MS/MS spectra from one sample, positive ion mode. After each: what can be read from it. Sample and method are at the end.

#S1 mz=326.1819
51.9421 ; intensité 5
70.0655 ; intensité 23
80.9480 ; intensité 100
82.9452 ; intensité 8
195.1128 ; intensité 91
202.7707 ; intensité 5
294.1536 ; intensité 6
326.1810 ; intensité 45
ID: Unknown. Eluted at 0.9 min.

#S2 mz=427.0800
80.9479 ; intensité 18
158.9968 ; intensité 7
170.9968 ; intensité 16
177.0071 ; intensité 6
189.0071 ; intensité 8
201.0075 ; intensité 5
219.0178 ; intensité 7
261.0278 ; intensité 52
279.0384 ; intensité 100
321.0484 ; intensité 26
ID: Not annotated. Eluted at 0.9 min.

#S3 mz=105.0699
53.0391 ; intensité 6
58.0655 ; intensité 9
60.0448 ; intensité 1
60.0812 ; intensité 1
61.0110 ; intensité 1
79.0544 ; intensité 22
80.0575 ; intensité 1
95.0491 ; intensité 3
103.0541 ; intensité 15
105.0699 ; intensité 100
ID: Ion formula C8H9+; adduct and structure open. Eluted at 1.0 min.
Peaks: m/z 105.0699 C8H9+ precursor; m/z 79.0544 C6H7+ (loss of C2H2); m/z 53.0391 C4H5+ (loss of C4H4)
Candidates, with the chance of each: Styrene, C=Cc1ccccc1 as [M+H]+, p=0.30; 4-Ethylphenol, CCc1ccc(O)cc1 as [M+H-H2O]+, p=0.05; 2-Phenylethanol, OCCc1ccccc1 as [M+H-H2O]+, p=0.04; something else, p=0.61

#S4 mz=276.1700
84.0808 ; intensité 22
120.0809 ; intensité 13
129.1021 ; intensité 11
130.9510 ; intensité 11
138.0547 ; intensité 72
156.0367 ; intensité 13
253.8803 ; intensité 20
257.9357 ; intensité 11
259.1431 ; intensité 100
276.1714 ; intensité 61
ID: Tentative composition C15H22N3O2+. Eluted at 1.0 min.
Peaks: m/z 276.1714 C15H22N3O2+ precursor; m/z 259.1431 C15H19N2O2+ (loss of NH3); m/z 138.0547 C7H8NO2+; m/z 129.1021 C6H13N2O+; m/z 120.0809 C8H10N+; m/z 84.0808 C5H10N+

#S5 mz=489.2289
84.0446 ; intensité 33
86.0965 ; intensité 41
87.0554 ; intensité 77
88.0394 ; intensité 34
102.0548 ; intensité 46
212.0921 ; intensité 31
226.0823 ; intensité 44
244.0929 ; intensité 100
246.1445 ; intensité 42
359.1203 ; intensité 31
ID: C19H33N6O9+; most likely C19H32N6O9 as [M+H]+. No structure assigned. Class: Polypeptides. Eluted at 1.2 min.
Peaks: m/z 359.1203 C13H19N4O8+; m/z 246.1445 C10H20N3O4+; m/z 244.0929 C9H14N3O5+; m/z 226.0823 C9H12N3O4+; m/z 102.0548 C4H8NO2+; m/z 88.0394 C3H6NO2+; m/z 87.0554 C3H7N2O+; m/z 86.0965 C5H12N+; m/z 84.0446 C4H6NO+
Candidates for C19H32N6O9 [M+H]+, with the chance of each: CCC(C)C(NC(=O)C(CC(N)=O)NC(=O)C(CCC(=O)O)NC(=O)C(N)CC(N)=O)C(=O)O, p=0.10; CC(C)CC(NC(=O)C(CC(N)=O)NC(=O)C(CCC(=O)O)NC(=O)C(N)CC(N)=O)C(=O)O (in silico), p=0.08; something else, p=0.82

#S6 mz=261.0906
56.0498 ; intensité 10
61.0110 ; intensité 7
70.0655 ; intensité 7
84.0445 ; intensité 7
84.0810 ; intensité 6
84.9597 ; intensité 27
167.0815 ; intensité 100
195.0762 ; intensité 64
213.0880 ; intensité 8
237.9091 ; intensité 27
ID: C10H17N2O4S+; most likely C10H16N2O4S as [M+H]+. No structure assigned. Eluted at 1.5 min.
Peaks: m/z 195.0762 C9H11N2O3+ (loss of CH6OS); m/z 167.0815 C8H11N2O2+ (loss of C2H6O2S); m/z 84.0810 C5H10N+; m/z 84.0445 C4H6NO+; m/z 70.0655 C4H8N+; m/z 61.0110 C2H5S+; m/z 56.0498 C3H6N+
Candidates for C10H16N2O4S [M+H]+, with the chance of each: CSCCC1NC(=O)C(CCC(=O)O)NC1=O (in silico), p=0.17; something else, p=0.83

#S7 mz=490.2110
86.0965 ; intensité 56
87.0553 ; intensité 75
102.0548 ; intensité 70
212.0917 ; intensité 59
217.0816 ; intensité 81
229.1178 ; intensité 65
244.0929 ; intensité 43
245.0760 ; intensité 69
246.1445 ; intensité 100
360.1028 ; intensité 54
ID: C19H32N5O10+; most likely C19H31N5O10 as [M+H]+. No structure assigned. Eluted at 1.6 min.
Peaks: m/z 360.1028 C13H18N3O9+; m/z 246.1445 C10H20N3O4+; m/z 245.0760 C9H13N2O6+; m/z 244.0929 C9H14N3O5+; m/z 229.1178 C10H17N2O4+; m/z 217.0816 C8H13N2O5+; m/z 212.0917 C10H14NO4+; m/z 102.0548 C4H8NO2+; m/z 87.0553 C3H7N2O+; m/z 86.0965 C5H12N+

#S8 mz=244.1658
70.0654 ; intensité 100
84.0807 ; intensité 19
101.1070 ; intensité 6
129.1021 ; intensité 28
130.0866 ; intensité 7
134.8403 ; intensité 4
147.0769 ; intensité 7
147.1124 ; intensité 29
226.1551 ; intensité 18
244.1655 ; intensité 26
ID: C11H22N3O3+; most likely C11H21N3O3 as [M+H]+. No structure assigned. Class: Carboxylic acids and derivatives. Eluted at 1.7 min.
Peaks: m/z 244.1655 C11H22N3O3+ precursor; m/z 226.1551 C11H20N3O2+ (loss of H2O); m/z 147.1124 C6H15N2O2+ (loss of C5H7NO); m/z 147.0769 C5H11N2O3+ (loss of C6H11N); m/z 130.0866 C6H12NO2+; m/z 129.1021 C6H13N2O+; m/z 101.1070 C5H13N2+; m/z 84.0807 C5H10N+; m/z 70.0654 C4H8N+
Candidates for C11H21N3O3 [M+H]+, with the chance of each: Lysylproline, NCCCCC(N)C(=O)N1CCCC1C(=O)O, p=0.08; prolyllysine, NCCCCC(NC(=O)C1CCCN1)C(=O)O, p=0.08; something else, p=0.84

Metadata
Source given for the study: food fermentation metagenome
Mass spectrometer: Q Exactive
Preparation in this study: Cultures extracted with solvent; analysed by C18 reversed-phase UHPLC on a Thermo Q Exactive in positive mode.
Method: C18 RP-UHPLC positive, Q Exactive
Treatment: monoculture
Data set: cheese cultures - Jan 2018
Keywords: cheese, bacteria, fungi, untargeted
MassIVE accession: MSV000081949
